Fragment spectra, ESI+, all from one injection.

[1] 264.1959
tall: [44.0496 [C2H6N+]]
medium: [121.0639 [C8H9O+ loss of C8H17NO], 147.0813, 215.1402]
short: [59.0503, 98.0575, 125.0600 [C7H9O2+ loss of C9H17N], 140.9844, 156.9668, 172.8606]
Identity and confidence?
Ion C16H26NO2+, likely [M+H]+ of C16H25NO2; structure open. (p = 0.90).
Structure candidates for C16H25NO2 [M+H]+, most likely first: N-Desmethylvenlafaxine, CNCC(c1ccc(OC)cc1)C1(O)CCCCC1, p=0.23; Emixustat, NCCC(O)c1cccc(OCC2CCCCC2)c1, p=0.03; other, p=0.74

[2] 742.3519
tall: [742.3505 [C34H48N9O10+ precursor]]
medium: [251.1495]
short: [110.0708 [C5H8N3+], 166.0613 [C7H8N3O2+], 234.1212, 316.1292, 437.2281, 475.1849, 492.2086, 566.2705, 567.2753, 629.2648 [C28H37N8O9+ loss of C6H11NO], 653.3045 [C31H41N8O8+ loss of C3H7NO2], 724.3344]
Which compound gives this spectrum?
Ion C34H48N9O10+, likely [M+H]+ of C34H47N9O10; structure open. (p = 0.97).

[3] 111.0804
tall: [43.0185 [C2H3O+ loss of C5H8], 55.0541 [C4H7+ loss of C3H4O]]
medium: [40.9700, 41.0386 [C3H5+ loss of C4H6O], 43.0549 [C3H7+ loss of C4H4O], 53.0381 [C4H5+ loss of C3H6O], 56.9644, 65.0393 [C5H5+ loss of C2H6O], 66.9857, 69.9832, 77.0379 [C6H5+ loss of CH6O], 91.0546, 93.0713, 111.0819]
Annotation?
Ion C7H11O+, likely [M+H]+ of C7H10O; structure open. (p = 0.91).

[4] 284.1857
tall: [85.0284 [C4H5O2+ loss of C11H21NO2]]
medium: [60.0802 [C3H10N+], 70.0637, 85.0650 [C5H9O+ loss of C10H17NO3], 95.0857 [C7H11+ loss of C8H15NO4], 123.0783, 144.0985, 225.1093]
short: [43.0182 [C2H3O+], 57.0709, 60.0441 [C2H6NO+], 72.0818, 81.0683, 218.9439]
What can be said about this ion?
Composition C15H26NO4+; not identified further. (p = 0.98).

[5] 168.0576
tall: [115.0542, 116.0622 [C9H8+•], 168.0571 [C9H11ClN+ precursor]]
medium: [56.0497 [C3H6N+ loss of C6H5Cl], 133.0882, 151.0303 [C9H8Cl+ loss of NH3]]
short: [42.0339 [C2H4N+ loss of C7H7Cl], 91.0540 [C7H7+ loss of C2H4ClN], 117.0573, 132.0814 [C9H10N+ loss of HCl], 153.0345]
Which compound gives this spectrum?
Ion C9H11ClN+, likely [M+H]+ of C9H10ClN; structure open. (p = 0.75).

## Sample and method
Species: Homo sapiens
MS platform: 6545 Q-TOF LC/MS
Study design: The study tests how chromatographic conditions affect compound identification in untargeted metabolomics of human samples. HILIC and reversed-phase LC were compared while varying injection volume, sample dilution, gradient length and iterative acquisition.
Dose: 10 uL injection
Project: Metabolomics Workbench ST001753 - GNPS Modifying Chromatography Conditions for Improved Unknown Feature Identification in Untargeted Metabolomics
